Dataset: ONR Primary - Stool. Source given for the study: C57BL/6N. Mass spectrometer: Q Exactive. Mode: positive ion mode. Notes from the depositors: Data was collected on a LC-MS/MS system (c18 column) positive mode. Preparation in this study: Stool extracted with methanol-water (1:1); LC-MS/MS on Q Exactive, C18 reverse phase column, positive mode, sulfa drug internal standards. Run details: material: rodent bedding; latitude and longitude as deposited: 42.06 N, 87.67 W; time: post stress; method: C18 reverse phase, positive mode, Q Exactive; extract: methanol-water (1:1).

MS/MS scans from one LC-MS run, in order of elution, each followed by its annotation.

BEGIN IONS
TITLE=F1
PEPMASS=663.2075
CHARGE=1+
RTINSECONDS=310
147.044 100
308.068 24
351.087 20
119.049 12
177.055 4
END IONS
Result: Unassigned.

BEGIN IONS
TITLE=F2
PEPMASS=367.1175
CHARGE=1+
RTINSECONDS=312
335.091 100 C20H15O5+ (CH4O lost)
147.044 30 C9H7O2+
289.085 21 C19H13O3+ (C2H6O3 lost)
307.095 20 C19H15O4+ (C2H4O2 lost)
261.091 14 C18H13O2+
367.117 14 precursor
317.081 13 C20H13O4+ (CH6O2 lost)
336.096 12
292.072 8
264.078 7
END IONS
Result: Ion formula C21H19O6+; adduct and structure open.

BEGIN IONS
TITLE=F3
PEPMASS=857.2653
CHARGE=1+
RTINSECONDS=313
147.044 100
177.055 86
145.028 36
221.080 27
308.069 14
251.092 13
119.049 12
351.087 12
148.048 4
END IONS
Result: Unknown.

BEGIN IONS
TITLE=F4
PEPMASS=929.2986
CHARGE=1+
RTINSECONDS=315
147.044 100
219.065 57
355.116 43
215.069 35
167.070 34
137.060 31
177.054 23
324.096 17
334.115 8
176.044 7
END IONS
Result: Unknown.

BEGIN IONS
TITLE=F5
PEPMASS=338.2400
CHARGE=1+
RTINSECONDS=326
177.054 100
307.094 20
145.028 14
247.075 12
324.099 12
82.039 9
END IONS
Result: Unassigned.

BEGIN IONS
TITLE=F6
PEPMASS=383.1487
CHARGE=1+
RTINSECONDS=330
207.065 100 C11H11O4+
179.070 51 C10H11O3+
147.044 25 C9H7O2+
383.149 25 precursor
351.121 19 C21H19O5+ (CH4O lost)
191.070 19 C11H11O3+
109.101 16 C8H13+
107.049 7 C7H7O+
291.101 6 C19H15O3+ (C3H8O3 lost)
323.127 6 C20H19O4+ (C2H4O2 lost)
END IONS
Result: Tentative composition C22H23O6+.

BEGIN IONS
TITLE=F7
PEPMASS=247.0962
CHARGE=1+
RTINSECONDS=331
176.083 100 C11H12O2+•
191.106 97 C12H15O2+ (C2O2 lost)
187.075 75 C12H11O2+ (C2H4O2 lost)
247.097 60 precursor
159.080 55 C11H11O+ (C3H4O3 lost)
190.062 39 C11H10O3+•
219.102 38 C13H15O3+ (CO lost)
161.060 28 C10H9O2+ (C4H6O2 lost)
161.096 28 C11H13O+ (C3H2O3 lost)
175.075 23 C11H11O2+ (C3H4O2 lost)
END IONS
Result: Ion formula C14H15O4+; adduct and structure open.

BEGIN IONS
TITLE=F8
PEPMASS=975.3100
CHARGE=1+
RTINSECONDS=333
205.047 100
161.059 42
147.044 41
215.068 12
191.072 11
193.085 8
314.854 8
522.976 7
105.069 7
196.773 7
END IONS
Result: Unassigned.

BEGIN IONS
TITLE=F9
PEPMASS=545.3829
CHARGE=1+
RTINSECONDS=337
147.044 100 C9H7O2+
277.217 62 C18H29O2+
81.070 47 C6H9+
67.055 41 C5H7+
93.070 40 C7H9+
111.080 36 C7H11O+
95.086 32 C7H11+
545.382 32 precursor
71.086 30 C5H11+
149.132 29 C11H17+
END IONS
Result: Ion formula C33H53O6+; adduct and structure open.

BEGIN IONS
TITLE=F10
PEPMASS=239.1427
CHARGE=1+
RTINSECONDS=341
239.144 100 precursor
181.101 49 C14H13+ (C3H6O lost)
183.080 26 C13H11O+ (C4H8 lost)
169.102 10 C13H13+ (C4H6O lost)
81.070 9 C6H9+
166.078 9 C13H10+•
197.096 8 C14H13O+ (C3H6 lost)
165.070 8 C13H9+ (C4H10O lost)
93.033 7 C6H5O+
211.147 6 C16H19+ (CO lost)
END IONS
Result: Ion formula C17H19O+; adduct and structure open.

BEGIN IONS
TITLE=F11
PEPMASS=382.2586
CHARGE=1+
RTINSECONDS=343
192.138 100 C12H18NO+
290.210 51
164.107 34 C10H14NO+
125.096 14 C8H13O+
67.055 13 C5H7+
71.086 13 C5H11+
147.044 11 C9H7O2+
97.101 10 C7H13+
364.247 10 C21H34NO4+ (H2O lost)
80.050 8 C5H6N+
END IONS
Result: Ion C21H36NO5+, likely [M+H]+ of C21H35NO5; structure open.

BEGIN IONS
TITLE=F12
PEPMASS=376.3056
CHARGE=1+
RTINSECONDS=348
118.050 100 C4H8NO3+
72.045 40 C3H6NO+
376.306 29 precursor
88.039 16 C3H6NO2+
340.284 13 C20H38NO3+ (2 H2O lost)
358.295 12 C20H40NO4+ (H2O lost)
76.040 12 C2H6NO2+
74.060 9 C3H8NO+
282.278 7 C18H36NO+ (C2H6O4 lost)
310.273 7 C19H36NO2+ (CH6O3 lost)
END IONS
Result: Ion formula C20H42NO5+; adduct and structure open. Class: Carboxylic acids and derivatives.

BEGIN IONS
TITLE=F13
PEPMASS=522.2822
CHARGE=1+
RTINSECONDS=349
337.273 100 C21H37O3+
81.070 22 C6H9+
95.085 18 C7H11+
67.054 13 C5H7+
338.276 9
79.054 8 C6H7+
109.101 8 C8H13+
69.070 7 C5H9+
93.070 6 C7H9+
97.102 5 C7H13+
END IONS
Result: Ion formula C24H45NO9P+; adduct and structure open. Class: Glycerophospholipids.

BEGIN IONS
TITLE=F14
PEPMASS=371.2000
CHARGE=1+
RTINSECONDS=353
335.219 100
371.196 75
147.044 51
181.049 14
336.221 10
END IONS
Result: No annotation.

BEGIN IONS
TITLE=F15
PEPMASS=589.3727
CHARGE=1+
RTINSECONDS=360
197.081 100 C10H13O4+
229.086 42 C14H13O3+
121.065 35 C8H9O+
145.101 34 C11H13+
69.070 34 C5H9+
265.107 33 C14H17O5+
247.096 33 C14H15O4+
289.252 32 C20H33O+
93.070 25 C7H9+
195.065 24 C10H11O4+
END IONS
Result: Ion formula C34H53O8+; adduct and structure open.

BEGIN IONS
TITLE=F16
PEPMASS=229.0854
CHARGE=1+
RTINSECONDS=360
229.086 100 precursor
95.049 28 C6H7O+
67.055 26 C5H7+
155.086 23 C12H11+ (C2H2O3 lost)
187.075 20 C12H11O2+ (C2H2O lost)
81.034 16 C5H5O+
201.092 16 C13H13O2+ (CO lost)
214.063 14 C13H10O3+•
173.096 13 C12H13O+ (C2O2 lost)
211.075 13 C14H11O2+ (H2O lost)
END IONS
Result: Ion formula C14H13O3+; adduct and structure open.

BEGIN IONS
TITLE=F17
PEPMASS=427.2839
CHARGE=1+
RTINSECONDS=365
367.263 100 C25H35O2+ (C2H4O2 lost)
349.252 69 C25H33O+ (C2H6O3 lost)
213.127 23 C15H17O+
95.085 21 C7H11+
201.164 14 C15H21+
368.267 14
109.101 14 C8H13+
135.117 13 C10H15+
185.132 13 C14H17+
350.256 13
END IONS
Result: Ion formula C27H39O4+; adduct and structure open.

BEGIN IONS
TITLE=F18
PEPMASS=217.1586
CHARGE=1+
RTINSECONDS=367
217.159 100 precursor
105.070 23 C8H9+
93.070 19 C7H9+
161.097 18 C11H13O+ (C4H8 lost)
157.101 17 C12H13+ (C3H8O lost)
125.097 10 C8H13O+ (C7H8 lost)
199.148 9 C15H19+ (H2O lost)
185.101 9
95.086 7 C7H11+
133.101 6 C10H13+ (C5H8O lost)
END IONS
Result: Ion formula C15H21O+; adduct and structure open.

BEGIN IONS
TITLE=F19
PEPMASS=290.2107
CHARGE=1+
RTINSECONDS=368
164.107 100 C10H14NO+
290.212 49 precursor
263.200 28 C17H27O2+ (HCN lost)
79.054 15 C6H7+
192.137 15 C12H18NO+ (C6H10O lost)
67.055 15 C5H7+
119.085 13 C9H11+
147.117 12 C11H15+
107.085 12 C8H11+
125.096 12 C8H13O+
END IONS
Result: Ion formula C18H28NO2+; adduct and structure open.

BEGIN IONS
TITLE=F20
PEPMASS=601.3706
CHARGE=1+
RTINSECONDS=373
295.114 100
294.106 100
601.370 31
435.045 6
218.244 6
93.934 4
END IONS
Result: No confident match or formula.
